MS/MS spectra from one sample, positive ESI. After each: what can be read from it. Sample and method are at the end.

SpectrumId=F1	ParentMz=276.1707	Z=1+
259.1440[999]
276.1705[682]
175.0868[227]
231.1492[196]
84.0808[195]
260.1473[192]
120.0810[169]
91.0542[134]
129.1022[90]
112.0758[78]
The ion is C15H22N3O2+. Class: Carboxylic acids and derivatives. Confidence 0.99. RT 40 s.
Peaks:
m/z 84.0808 C5H10N+
m/z 91.0542 C7H7+
m/z 112.0758 C6H10NO+
m/z 120.0810 C8H10N+
m/z 129.1022 C6H13N2O+
m/z 175.0868 C10H11N2O+
m/z 231.1492 C14H19N2O+ (CH3NO lost)
m/z 259.1440 C15H19N2O2+ (NH3 lost)
m/z 276.1705 C15H22N3O2+ (precursor)
Possible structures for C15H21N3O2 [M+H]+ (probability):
0.39 3-(4-aminobutyl)-6-benzylpiperazine-2,5-dione, NCCCCC1NC(=O)C(Cc2ccccc2)NC1=O
0.61 something else

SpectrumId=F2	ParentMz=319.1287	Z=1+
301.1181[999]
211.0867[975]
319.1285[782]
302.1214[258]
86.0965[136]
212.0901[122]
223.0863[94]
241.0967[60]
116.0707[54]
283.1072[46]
Likely formula C16H18N2O5 ([M+H]+, ion C16H19N2O5+). Confidence 0.79. RT 43 s.
Peaks:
m/z 86.0965 C5H12N+
m/z 116.0707 C5H10NO2+
m/z 211.0867 C13H11N2O+
m/z 223.0863 C14H11N2O+ (C2H8O4 lost)
m/z 241.0967 C14H13N2O2+ (C2H6O3 lost)
m/z 283.1072 C16H15N2O3+ (2 H2O lost)
m/z 301.1181 C16H17N2O4+ (H2O lost)
m/z 319.1285 C16H19N2O5+ (precursor)
Possible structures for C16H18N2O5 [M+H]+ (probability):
0.11 1-(9H-pyrido[3,4-b]indol-1-yl)pentane-1,2,3,4,5-pentol, OCC(O)C(O)C(O)C(O)c1nccc2c1[nH]c1ccccc12 (in silico)
0.06 OCc1cc2c([nH]c3ccccc32)c(C(O)C(O)C(O)CO)n1
0.04 1-(1H-perimidin-2-yl)pentane-1,2,3,4,5-pentol, OCC(O)C(O)C(O)C(O)C1=Nc2cccc3cccc(c23)N1
0.79 something else

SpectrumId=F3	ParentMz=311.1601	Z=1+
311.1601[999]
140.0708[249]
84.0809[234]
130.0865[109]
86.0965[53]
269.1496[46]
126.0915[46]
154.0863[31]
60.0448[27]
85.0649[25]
Likely formula C15H22N2O5 ([M+H]+, ion C15H23N2O5+). Class: Carboxylic acids and derivatives. Confidence 0.98. RT 61 s.
Peaks:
m/z 60.0448 C2H6NO+
m/z 84.0809 C5H10N+
m/z 85.0649 C5H9O+
m/z 86.0965 C5H12N+
m/z 126.0915 C7H12NO+
m/z 130.0865 C6H12NO2+
m/z 140.0708 C7H10NO2+
m/z 154.0863 C8H12NO2+
m/z 269.1496 C13H21N2O4+ (C2H2O lost)
m/z 311.1601 C15H23N2O5+ (precursor)
Possible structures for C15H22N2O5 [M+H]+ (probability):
0.07 COc1cn(CCCCC(NC(C)=O)C(=O)O)c(C)cc1=O (in silico)
0.03 CCc1c(O)c(=O)ccn1CCCCC(NC(C)=O)C(=O)O (in silico)
0.90 something else

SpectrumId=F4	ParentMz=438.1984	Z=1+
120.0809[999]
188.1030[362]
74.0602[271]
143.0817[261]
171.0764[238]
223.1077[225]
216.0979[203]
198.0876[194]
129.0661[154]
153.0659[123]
Likely formula C19H27N5O7 ([M+H]+, ion C19H28N5O7+). Class: Polypeptides. Confidence 0.98. RT 68 s.
Peaks:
m/z 74.0602 C3H8NO+
m/z 120.0809 C8H10N+
m/z 129.0661 C5H9N2O2+
m/z 143.0817 C6H11N2O2+
m/z 153.0659 C7H9N2O2+
m/z 171.0764 C7H11N2O3+
m/z 188.1030 C7H14N3O3+
m/z 198.0876 C8H12N3O3+
m/z 216.0979 C8H14N3O4+
m/z 223.1077 C11H15N2O3+
Possible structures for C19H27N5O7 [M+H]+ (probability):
0.18 CC(O)C(NC(=O)C(N)CC(N)=O)C(=O)NC(Cc1ccccc1)C(=O)NCC(=O)O (in silico)
0.82 something else

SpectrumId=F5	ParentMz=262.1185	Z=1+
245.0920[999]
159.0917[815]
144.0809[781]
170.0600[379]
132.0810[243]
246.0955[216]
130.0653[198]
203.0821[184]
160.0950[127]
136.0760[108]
Trp-gly, C13H15N3O3, [M+H]+, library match (level 2). SMILES NC(Cc1c[nH]c2ccccc12)C(=O)NCC(=O)O. Compound class: Organic acids and derivatives / Carboxylic acids and derivatives. RT 73 s.
Peaks:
m/z 130.0653 C9H8N+ indolylmethyl (quinolinium)
m/z 132.0810 C9H10N+
m/z 144.0809 C10H10N+
m/z 159.0917 C10H11N2+ tryptophan immonium
m/z 170.0600 C11H8NO+ (C2H8N2O2 lost)
m/z 203.0821 C11H11N2O2+ (C2H5NO lost)
m/z 245.0920 C13H13N2O3+ (NH3 lost)

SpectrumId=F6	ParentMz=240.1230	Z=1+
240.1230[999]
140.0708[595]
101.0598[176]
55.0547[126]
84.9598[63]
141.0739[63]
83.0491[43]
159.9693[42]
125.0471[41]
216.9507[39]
The ion is C12H18NO4+. Confidence 0.99. RT 76 s.
Peaks:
m/z 55.0547 C4H7+
m/z 83.0491 C5H7O+
m/z 101.0598 C5H9O2+
m/z 140.0708 C7H10NO2+
m/z 240.1230 C12H18NO4+ (precursor)
Possible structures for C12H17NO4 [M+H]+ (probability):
0.17 CCc1c(O)c(=O)ccn1CCCCC(=O)O (in silico)
0.83 something else

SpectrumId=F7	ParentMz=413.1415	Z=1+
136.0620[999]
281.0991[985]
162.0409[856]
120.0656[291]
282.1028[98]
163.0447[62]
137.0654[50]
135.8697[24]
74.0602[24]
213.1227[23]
[M+H]+ of N6-Threonylcarbamoyladenosine (C15H20N6O8); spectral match. CC(O)C(NC(=O)Nc1ncnc2c1ncn2C1OC(CO)C(O)C1O)C(=O)O. Belongs to Nucleosides, nucleotides, and analogues > Purine nucleosides. RT 126 s.
Peaks:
m/z 74.0602 C3H8NO+
m/z 120.0656 C4H10NO3+
m/z 136.0620 C5H6N5+ protonated adenine
m/z 162.0409 C6H4N5O+
m/z 281.0991 C10H13N6O4+

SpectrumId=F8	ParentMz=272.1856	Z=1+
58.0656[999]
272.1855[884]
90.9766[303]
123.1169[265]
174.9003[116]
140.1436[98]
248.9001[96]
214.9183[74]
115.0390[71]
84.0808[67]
Likely formula C14H25NO4 ([M+H]+, ion C14H26NO4+). Confidence 0.97. RT 133 s.
Peaks:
m/z 58.0656 C3H8N+
m/z 84.0808 C5H10N+
m/z 115.0390 C5H7O3+
m/z 123.1169 C9H15+
m/z 140.1436 C9H18N+
m/z 272.1855 C14H26NO4+ (precursor)
Possible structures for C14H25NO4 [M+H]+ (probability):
0.35 CC1(C)CC(OC(=O)CCCC(=O)O)CC(C)(C)N1
0.26 COC(=O)CCC(=O)OC1CC(C)(C)NC(C)(C)C1
0.05 CC(CC(=O)OC1CC(C)(C)NC(C)(C)C1)C(=O)O
0.34 something else

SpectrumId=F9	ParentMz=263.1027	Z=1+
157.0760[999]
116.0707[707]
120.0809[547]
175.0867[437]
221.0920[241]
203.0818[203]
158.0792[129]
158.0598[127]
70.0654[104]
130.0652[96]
The ion is C13H15N2O4+. Confidence 0.92. RT 134 s.
Peaks:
m/z 70.0654 C4H8N+
m/z 116.0707 C5H10NO2+
m/z 120.0809 C8H10N+
m/z 130.0652 C9H8N+
m/z 157.0760 C10H9N2+
m/z 158.0598 C10H8NO+
m/z 175.0867 C10H11N2O+ (C3H4O3 lost)
m/z 203.0818 C11H11N2O2+ (C2H4O2 lost)
m/z 221.0920 C11H13N2O3+ (C2H2O lost)
Possible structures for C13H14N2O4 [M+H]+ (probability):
0.16 CC(=O)N1C(C(=O)O)CC2(O)c3ccccc3NC12
0.84 something else

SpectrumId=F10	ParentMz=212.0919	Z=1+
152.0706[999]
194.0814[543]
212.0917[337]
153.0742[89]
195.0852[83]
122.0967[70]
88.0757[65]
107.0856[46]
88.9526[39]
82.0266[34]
Likely formula C10H13NO4 ([M+H]+, ion C10H14NO4+). Confidence 0.90. RT 137 s.
Peaks:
m/z 88.0757 C4H10NO+
m/z 107.0856 C8H11+
m/z 122.0967 C8H12N+ (C2H2O4 lost)
m/z 152.0706 C8H10NO2+ (C2H4O2 lost)
m/z 194.0814 C10H12NO3+ (H2O lost)
m/z 212.0917 C10H14NO4+ (precursor)
Possible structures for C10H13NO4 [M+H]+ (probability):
0.08 CC(=O)OCc1c(CO)cnc(C)c1O
0.03 CC(=O)OCc1cnc(C)c(O)c1CO (in silico)
0.89 something else

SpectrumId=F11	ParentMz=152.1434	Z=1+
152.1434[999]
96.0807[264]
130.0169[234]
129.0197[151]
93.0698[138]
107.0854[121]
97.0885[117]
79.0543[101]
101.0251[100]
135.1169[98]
The ion is C10H18N+. Confidence 0.98. RT 139 s.
Peaks:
m/z 79.0543 C6H7+ (C4H11N lost)
m/z 93.0698 C7H9+ (C3H9N lost)
m/z 96.0807 C6H10N+ (C4H8 lost)
m/z 107.0854 C8H11+ (C2H7N lost)
m/z 135.1169 C10H15+ (NH3 lost)
m/z 152.1434 C10H18N+ (precursor)

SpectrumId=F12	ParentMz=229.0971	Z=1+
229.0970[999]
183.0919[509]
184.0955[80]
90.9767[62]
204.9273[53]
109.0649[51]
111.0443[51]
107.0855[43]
Likely formula C13H12N2O2 ([M+H]+, ion C13H13N2O2+). Confidence 0.90. RT 140 s.
Peaks:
m/z 109.0649 C7H9O+
m/z 111.0443 C6H7O2+
m/z 183.0919 C12H11N2+ (CH2O2 lost)
m/z 229.0970 C13H13N2O2+ (precursor)

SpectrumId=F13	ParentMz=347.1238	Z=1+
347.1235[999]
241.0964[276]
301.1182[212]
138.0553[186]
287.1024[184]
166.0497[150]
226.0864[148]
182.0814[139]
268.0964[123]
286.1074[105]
Likely formula C17H18N2O6 ([M+H]+, ion C17H19N2O6+). Confidence 0.75. RT 143 s.
Peaks:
m/z 138.0553 C7H8NO2+
m/z 166.0497 C8H8NO3+
m/z 182.0814 C9H12NO3+
m/z 226.0864 C14H12NO2+
m/z 241.0964 C14H13N2O2+
m/z 268.0964 C16H14NO3+ (CH5NO3 lost)
m/z 286.1074 C16H16NO4+ (CH3NO2 lost)
m/z 287.1024 C15H15N2O4+ (C2H4O2 lost)
m/z 301.1182 C16H17N2O4+ (CH2O2 lost)
m/z 347.1235 C17H19N2O6+ (precursor)

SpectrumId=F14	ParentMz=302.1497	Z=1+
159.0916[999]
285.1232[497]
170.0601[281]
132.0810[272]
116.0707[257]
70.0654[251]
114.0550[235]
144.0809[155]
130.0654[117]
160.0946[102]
Tentative: trp-pro (C16H19N3O3, [M+H]+), C(c1c[nH]c2ccccc12)C(N)C(=O)N1CCCC1C(=O)O, or a close isomer. (Organic acids and derivatives > Carboxylic acids and derivatives). RT 149 s.
Peaks:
m/z 132.0810 C9H10N+
m/z 144.0809 C10H10N+
m/z 159.0916 C10H11N2+
m/z 170.0601 C11H8NO+
m/z 285.1232 C16H17N2O3+ (NH3 lost)

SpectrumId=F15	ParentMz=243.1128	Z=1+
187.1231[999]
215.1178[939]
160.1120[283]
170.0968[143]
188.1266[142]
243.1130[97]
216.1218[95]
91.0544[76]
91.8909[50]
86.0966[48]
The ion is C14H15N2O2+. Confidence 0.99. RT 155 s.
Peaks:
m/z 91.0544 C7H7+
m/z 160.1120 C11H14N+ (C3HNO2 lost)
m/z 170.0968 C12H12N+ (C2H3NO2 lost)
m/z 187.1231 C12H15N2+ (C2O2 lost)
m/z 215.1178 C13H15N2O+ (CO lost)
m/z 243.1130 C14H15N2O2+ (precursor)

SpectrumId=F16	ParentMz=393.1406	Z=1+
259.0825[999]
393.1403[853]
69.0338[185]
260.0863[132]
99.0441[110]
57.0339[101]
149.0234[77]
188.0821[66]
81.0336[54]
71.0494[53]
Likely formula C17H20N4O7 ([M+H]+, ion C17H21N4O7+). Class: Pteridines and derivatives. Confidence 0.93. RT 160 s.
Peaks:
m/z 57.0339 C3H5O+
m/z 69.0338 C4H5O+
m/z 71.0494 C4H7O+
m/z 81.0336 C5H5O+
m/z 99.0441 C5H7O2+
m/z 149.0234 C8H5O3+
m/z 188.0821 C10H10N3O+
m/z 259.0825 C12H11N4O3+
m/z 393.1403 C17H21N4O7+ (precursor)
Possible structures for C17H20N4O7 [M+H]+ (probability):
0.19 Cc1cc2nc3c(=O)[nH]c(=O)nc-3n(CC(O)C(O)C(O)CO)c2cc1CO
0.16 Riboflavol, Cc1cc2nc3c(=O)n(O)c(=O)nc-3n(CC(O)C(O)C(O)CO)c2cc1C
0.09 Cc1cc2c(nc3c(=O)[nH]c(=O)nc-3n2CC(O)C(O)C(O)CO)c(O)c1C (in silico)
0.05 Cc1cc2c(cc1C)[n+]([O-])c1c(=O)[nH]c(=O)nc-1n2CC(O)C(O)C(O)CO
0.04 Cc1cc2nc3c(=O)[nH]c(=O)nc-3n(CC(O)C(O)C(O)CO)c2c(O)c1C (in silico)
0.47 something else

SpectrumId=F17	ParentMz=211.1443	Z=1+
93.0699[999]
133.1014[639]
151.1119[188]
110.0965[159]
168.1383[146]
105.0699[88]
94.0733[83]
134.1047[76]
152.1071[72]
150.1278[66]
The ion is C11H19N2O2+. Confidence 0.99. RT 162 s.
Peaks:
m/z 93.0699 C7H9+
m/z 105.0699 C8H9+
m/z 110.0965 C7H12N+
m/z 133.1014 C10H13+ (CH6N2O2 lost)
m/z 150.1278 C10H16N+ (CH3NO2 lost)
m/z 151.1119 C10H15O+ (CH4N2O lost)
m/z 152.1071 C9H14NO+ (C2H5NO lost)
m/z 168.1383 C10H18NO+ (HNCO lost)

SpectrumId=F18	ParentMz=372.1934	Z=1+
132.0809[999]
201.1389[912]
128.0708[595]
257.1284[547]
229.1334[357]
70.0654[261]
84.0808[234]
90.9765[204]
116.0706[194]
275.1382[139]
Likely formula C20H25N3O4 ([M+H]+, ion C20H26N3O4+). Class: Carboxylic acids and derivatives. Confidence 0.94. RT 165 s.
Peaks:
m/z 70.0654 C4H8N+
m/z 84.0808 C5H10N+
m/z 116.0706 C5H10NO2+
m/z 128.0708 C6H10NO2+
m/z 132.0809 C9H10N+
m/z 201.1389 C13H17N2+
m/z 229.1334 C14H17N2O+
m/z 257.1284 C15H17N2O2+
m/z 275.1382 C15H19N2O3+ (C5H7NO lost)

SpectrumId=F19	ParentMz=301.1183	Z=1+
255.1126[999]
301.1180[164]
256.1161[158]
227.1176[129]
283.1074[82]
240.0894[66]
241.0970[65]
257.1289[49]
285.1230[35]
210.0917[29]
Likely formula C16H16N2O4 ([M+H]+, ion C16H17N2O4+). Confidence 0.90. RT 167 s.
Peaks:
m/z 227.1176 C14H15N2O+ (C2H2O3 lost)
m/z 241.0970 C14H13N2O2+ (C2H4O2 lost)
m/z 255.1126 C15H15N2O2+ (CH2O2 lost)
m/z 257.1289 C15H17N2O2+ (CO2 lost)
m/z 283.1074 C16H15N2O3+ (H2O lost)
m/z 301.1180 C16H17N2O4+ (precursor)

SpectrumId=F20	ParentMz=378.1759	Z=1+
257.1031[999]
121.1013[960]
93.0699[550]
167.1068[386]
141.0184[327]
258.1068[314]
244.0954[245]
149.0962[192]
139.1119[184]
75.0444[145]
Likely formula C16H24O9 ([M+NH4]+, ion C16H28NO9+). Confidence 0.99. RT 171 s.
Peaks:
m/z 75.0444 C3H7O2+
m/z 93.0699 C7H9+
m/z 121.1013 C9H13+
m/z 139.1119 C9H15O+
m/z 141.0184 C6H5O4+
m/z 149.0962 C10H13O+
m/z 167.1068 C10H15O2+
m/z 257.1031 C12H17O6+
Possible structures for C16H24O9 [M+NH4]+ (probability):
0.08 CC(=CCO)CCC=C(C)C(=O)OC1OC(C(=O)O)C(O)C(O)C1O (in silico)
0.05 CC(=CC1C(C(=O)OC2OC(C(=O)O)C(O)C(O)C2O)C1(C)C)CO
0.87 something else

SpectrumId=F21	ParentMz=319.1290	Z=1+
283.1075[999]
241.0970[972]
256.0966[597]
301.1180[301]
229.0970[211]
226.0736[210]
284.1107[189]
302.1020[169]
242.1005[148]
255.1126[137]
Likely formula C16H18N2O5 ([M+H]+, ion C16H19N2O5+). Confidence 0.98. RT 174 s.
Peaks:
m/z 226.0736 C13H10N2O2+•
m/z 229.0970 C13H13N2O2+ (C3H6O3 lost)
m/z 241.0970 C14H13N2O2+ (C2H6O3 lost)
m/z 255.1126 C15H15N2O2+ (CH2O2 + H2O lost)
m/z 256.0966 C15H14NO3+ (CH5NO2 lost)
m/z 283.1075 C16H15N2O3+ (2 H2O lost)
m/z 301.1180 C16H17N2O4+ (H2O lost)
m/z 302.1020 C16H16NO5+ (NH3 lost)
Possible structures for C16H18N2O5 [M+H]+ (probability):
0.19 C=CC1=C(C)C(=O)NC1(O)C=C1NC(=O)C(CCC(=O)O)=C1C
0.08 C=CC1=C(C)C(=O)NC1=CC1(O)NC(=O)C(CCC(=O)O)=C1C
0.06 C=CC1=C(C)C(O)(C=C2NC(=O)C(CCC(=O)O)=C2C)NC1=O
0.67 something else

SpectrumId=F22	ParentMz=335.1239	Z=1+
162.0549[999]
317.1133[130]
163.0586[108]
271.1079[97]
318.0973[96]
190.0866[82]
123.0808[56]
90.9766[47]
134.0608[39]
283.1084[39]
Tentative composition C16H19N2O6+. Confidence 0.55. RT 175 s.
Peaks:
m/z 123.0808 C8H11O+
m/z 162.0549 C9H8NO2+
m/z 190.0866 C11H12NO2+
m/z 271.1079 C15H15N2O3+ (CH2O2 + H2O lost)
m/z 317.1133 C16H17N2O5+ (H2O lost)
m/z 318.0973 C16H16NO6+ (NH3 lost)

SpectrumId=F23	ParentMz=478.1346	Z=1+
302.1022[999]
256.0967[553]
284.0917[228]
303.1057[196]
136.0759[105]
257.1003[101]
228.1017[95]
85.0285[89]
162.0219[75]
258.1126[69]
The ion is C22H24NO11+. Confidence 0.94. RT 178 s.
Peaks:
m/z 85.0285 C4H5O2+
m/z 136.0759 C8H10NO+
m/z 228.1017 C14H14NO2+
m/z 256.0967 C15H14NO3+
m/z 258.1126 C15H16NO3+
m/z 284.0917 C16H14NO4+
m/z 302.1022 C16H16NO5+

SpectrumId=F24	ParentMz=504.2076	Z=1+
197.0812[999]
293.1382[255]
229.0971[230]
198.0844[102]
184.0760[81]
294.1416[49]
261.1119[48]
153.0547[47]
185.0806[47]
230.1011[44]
Likely formula C22H30O12 ([M+NH4]+, ion C22H34NO12+). Confidence 0.96. RT 183 s.
Peaks:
m/z 153.0547 C8H9O3+
m/z 184.0760 C12H10NO+
m/z 185.0806 C9H13O4+
m/z 197.0812 C10H13O4+
m/z 261.1119 C15H17O4+
m/z 293.1382 C16H21O5+

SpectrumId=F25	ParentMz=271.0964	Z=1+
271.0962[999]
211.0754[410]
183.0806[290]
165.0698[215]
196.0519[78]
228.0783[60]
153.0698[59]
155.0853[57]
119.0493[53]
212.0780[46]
Likely formula C16H14O4 ([M+H]+, ion C16H15O4+). Confidence 0.83. RT 191 s.
Peaks:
m/z 119.0493 C8H7O+
m/z 153.0698 C12H9+
m/z 155.0853 C12H11+
m/z 165.0698 C13H9+
m/z 183.0806 C13H11O+ (C3H4O3 lost)
m/z 196.0519 C13H8O2+•
m/z 211.0754 C14H11O2+ (C2H4O2 lost)
m/z 228.0783 C14H12O3+•
m/z 271.0962 C16H15O4+ (precursor)
Possible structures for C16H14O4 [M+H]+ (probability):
0.12 COc1cc(C=Cc2ccc(O)cc2)cc(C=O)c1O (in silico)
0.04 COc1cc(C=Cc2ccc(O)c(C=O)c2)ccc1O
0.84 something else

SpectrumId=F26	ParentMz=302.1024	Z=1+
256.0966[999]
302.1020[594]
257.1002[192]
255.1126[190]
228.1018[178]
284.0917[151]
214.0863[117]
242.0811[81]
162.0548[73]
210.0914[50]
The ion is C16H16NO5+. Confidence 0.99. RT 193 s.
Peaks:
m/z 162.0548 C9H8NO2+
m/z 210.0914 C14H12NO+ (C2H4O4 lost)
m/z 214.0863 C13H12NO2+ (C3H4O3 lost)
m/z 228.1018 C14H14NO2+ (C2H2O3 lost)
m/z 242.0811 C14H12NO3+ (C2H4O2 lost)
m/z 256.0966 C15H14NO3+ (CH2O2 lost)
m/z 284.0917 C16H14NO4+ (H2O lost)
m/z 302.1020 C16H16NO5+ (precursor)

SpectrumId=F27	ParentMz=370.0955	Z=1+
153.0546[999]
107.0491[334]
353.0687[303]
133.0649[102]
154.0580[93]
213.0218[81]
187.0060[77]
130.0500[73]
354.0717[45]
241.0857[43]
Likely formula C16H16O7S ([M+NH4]+, ion C16H20NO7S+). Confidence 0.95. RT 196 s.
Peaks:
m/z 107.0491 C7H7O+
m/z 133.0649 C9H9O+
m/z 153.0546 C8H9O3+
m/z 187.0060 C7H7O4S+
m/z 213.0218 C9H9O4S+
m/z 241.0857 C15H13O3+
m/z 353.0687 C16H17O7S+ (NH3 lost)

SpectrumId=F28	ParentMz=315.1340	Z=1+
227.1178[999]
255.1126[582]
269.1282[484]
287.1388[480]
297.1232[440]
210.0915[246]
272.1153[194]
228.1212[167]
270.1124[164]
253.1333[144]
Likely formula C17H18N2O4 ([M+H]+, ion C17H19N2O4+). Class: Tetrapyrroles and derivatives. Confidence 0.96. RT 198 s.
Peaks:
m/z 210.0915 C14H12NO+
m/z 227.1178 C14H15N2O+ (C3H4O3 lost)
m/z 253.1333 C16H17N2O+ (CH2O3 lost)
m/z 255.1126 C15H15N2O2+ (C2H4O2 lost)
m/z 269.1282 C16H17N2O2+ (CH2O2 lost)
m/z 270.1124 C16H16NO3+ (CH3NO lost)
m/z 272.1153 C15H16N2O3+•
m/z 287.1388 C16H19N2O3+ (CO lost)
m/z 297.1232 C17H17N2O3+ (H2O lost)
Possible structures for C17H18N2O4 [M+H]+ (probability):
0.18 C=CC1=C(C)C(=O)NC1=Cc1[nH]c(C=O)c(CCC(=O)O)c1C
0.09 C=CC1=C(C)C(=Cc2[nH]c(C=O)c(CCC(=O)O)c2C)NC1=O
0.73 something else

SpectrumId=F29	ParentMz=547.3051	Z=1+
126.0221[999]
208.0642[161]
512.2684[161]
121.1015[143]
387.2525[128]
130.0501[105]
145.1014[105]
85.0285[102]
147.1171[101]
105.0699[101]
Likely formula C26H43NO8S ([M+NH4]+, ion C26H47N2O8S+). Confidence 0.81. RT 210 s.
Peaks:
m/z 85.0285 C4H5O2+
m/z 105.0699 C8H9+
m/z 121.1015 C9H13+
m/z 126.0221 C2H8NO3S+
m/z 130.0501 C5H8NO3+
m/z 145.1014 C11H13+
m/z 147.1171 C11H15+
m/z 208.0642 C7H14NO4S+
m/z 387.2525 C24H35O4+
m/z 512.2684 C26H42NO7S+ (H2O + NH3 lost)

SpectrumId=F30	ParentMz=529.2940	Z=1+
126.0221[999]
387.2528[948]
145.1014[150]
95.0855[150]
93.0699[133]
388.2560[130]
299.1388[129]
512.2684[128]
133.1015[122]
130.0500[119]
The ion is C26H45N2O7S+. This ion alone may not settle the call. Confidence 0.94. RT 211 s.
Peaks:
m/z 93.0699 C7H9+
m/z 95.0855 C7H11+
m/z 126.0221 C2H8NO3S+
m/z 130.0500 C5H8NO3+
m/z 133.1015 C10H13+
m/z 145.1014 C11H13+
m/z 387.2528 C24H35O4+
m/z 512.2684 C26H42NO7S+ (NH3 lost)

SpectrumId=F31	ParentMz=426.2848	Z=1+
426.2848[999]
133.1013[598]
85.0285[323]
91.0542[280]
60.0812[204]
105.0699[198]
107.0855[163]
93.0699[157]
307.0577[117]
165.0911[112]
Fragments are those of a acylcarnitine. Mass fits CAR 16:3;O2, C23H39NO6, as [M+H]+. RT 212 s.
Peaks:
m/z 60.0812 C3H10N+
m/z 85.0285 C4H5O2+
m/z 91.0542 C7H7+
m/z 93.0699 C7H9+
m/z 105.0699 C8H9+
m/z 107.0855 C8H11+
m/z 133.1013 C10H13+
m/z 165.0911 C10H13O2+
m/z 426.2848 C23H40NO6+ (precursor)

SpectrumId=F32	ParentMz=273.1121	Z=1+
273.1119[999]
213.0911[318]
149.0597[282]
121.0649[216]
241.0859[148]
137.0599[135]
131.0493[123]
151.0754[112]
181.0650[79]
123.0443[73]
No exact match. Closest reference: Rhapontigenin, COc1ccc(C=Cc2cc(O)cc(O)c2)cc1O ([M+H]+ 259.0965), shifted by +14.0157 (+CH2). Ion C16H17O4+, neutral C16H16O4. Treat the relationship as a lead only. RT 215 s.
Peaks:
m/z 121.0649 C8H9O+
m/z 123.0443 C7H7O2+
m/z 137.0599 C8H9O2+
m/z 149.0597 C9H9O2+
m/z 151.0754 C9H11O2+
m/z 181.0650 C13H9O+ (C3H8O3 lost)
m/z 213.0911 C14H13O2+ (C2H4O2 lost)
m/z 241.0859 C15H13O3+ (CH4O lost)
m/z 273.1119 C16H17O4+ (precursor)

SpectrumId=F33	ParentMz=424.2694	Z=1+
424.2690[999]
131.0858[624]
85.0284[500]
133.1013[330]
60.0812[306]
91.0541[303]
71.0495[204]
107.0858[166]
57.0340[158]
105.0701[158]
Fragments are those of a acylcarnitine. Mass fits CAR 16:4;O2, C23H37NO6, as [M+H]+. RT 215 s.
Peaks:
m/z 57.0340 C3H5O+
m/z 60.0812 C3H10N+
m/z 71.0495 C4H7O+
m/z 85.0284 C4H5O2+
m/z 91.0541 C7H7+
m/z 105.0701 C8H9+
m/z 107.0858 C8H11+
m/z 131.0858 C10H11+
m/z 133.1013 C10H13+
m/z 424.2690 C23H38NO6+ (precursor)

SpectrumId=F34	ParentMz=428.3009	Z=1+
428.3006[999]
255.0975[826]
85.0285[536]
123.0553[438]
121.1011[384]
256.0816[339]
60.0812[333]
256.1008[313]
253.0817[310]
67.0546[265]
Fragments are those of a acylcarnitine. Mass fits CAR 16:2;O2, C23H41NO6, as [M+H]+. RT 218 s.
Peaks:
m/z 60.0812 C3H10N+
m/z 67.0546 C5H7+
m/z 85.0285 C4H5O2+
m/z 121.1011 C9H13+
m/z 428.3006 C23H42NO6+ (precursor)

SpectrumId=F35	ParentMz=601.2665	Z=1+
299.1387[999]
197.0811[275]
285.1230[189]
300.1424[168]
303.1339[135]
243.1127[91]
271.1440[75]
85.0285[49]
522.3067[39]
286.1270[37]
Likely formula C33H36N4O7 ([M+H]+, ion C33H37N4O7+). Class: Tetrapyrroles and derivatives. Confidence 0.91. RT 224 s.
Peaks:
m/z 85.0285 C4H5O2+
m/z 197.0811 C10H13O4+
m/z 243.1127 C14H15N2O2+
m/z 271.1440 C16H19N2O2+
m/z 285.1230 C16H17N2O3+
m/z 299.1387 C17H19N2O3+
m/z 303.1339 C16H19N2O4+

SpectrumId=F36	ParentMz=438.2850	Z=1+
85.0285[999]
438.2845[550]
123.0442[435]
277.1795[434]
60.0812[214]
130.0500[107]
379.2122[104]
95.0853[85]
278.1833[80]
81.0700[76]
acylcarnitine; CAR 17:4;O2; C24H39NO6; [M+H]+. RT 225 s.
Peaks:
m/z 60.0812 C3H10N+
m/z 81.0700 C6H9+
m/z 85.0285 C4H5O2+
m/z 95.0853 C7H11+
m/z 123.0442 C7H7O2+
m/z 130.0500 C5H8NO3+
m/z 277.1795 C17H25O3+
m/z 379.2122 C21H31O6+ (C3H9N lost)
m/z 438.2845 C24H40NO6+ (precursor)

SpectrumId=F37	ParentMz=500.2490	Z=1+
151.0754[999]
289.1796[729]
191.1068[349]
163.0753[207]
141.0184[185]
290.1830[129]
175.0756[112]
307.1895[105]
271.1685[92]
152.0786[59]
Likely formula C24H34O10 ([M+NH4]+, ion C24H38NO10+). Confidence 0.98. RT 226 s.
Peaks:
m/z 141.0184 C6H5O4+
m/z 151.0754 C9H11O2+
m/z 163.0753 C10H11O2+
m/z 175.0756 C11H11O2+
m/z 191.1068 C12H15O2+
m/z 271.1685 C18H23O2+
m/z 289.1796 C18H25O3+
m/z 307.1895 C18H27O4+

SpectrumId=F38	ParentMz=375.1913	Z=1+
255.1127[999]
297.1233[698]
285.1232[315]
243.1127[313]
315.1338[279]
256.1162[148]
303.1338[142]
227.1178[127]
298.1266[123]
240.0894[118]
Likely formula C20H26N2O5 ([M+H]+, ion C20H27N2O5+). Confidence 0.91. RT 227 s.
Peaks:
m/z 227.1178 C14H15N2O+
m/z 240.0894 C14H12N2O2+•
m/z 243.1127 C14H15N2O2+
m/z 255.1127 C15H15N2O2+
m/z 285.1232 C16H17N2O3+ (C4H10O2 lost)
m/z 297.1233 C17H17N2O3+ (C3H10O2 lost)
m/z 303.1338 C16H19N2O4+ (C4H8O lost)
m/z 315.1338 C17H19N2O4+ (C3H8O lost)

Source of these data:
Species: Mus sp.
MS platform: Q Exactive
Material: large intestine lumen contents
Dataset: Mice GI lumen contents
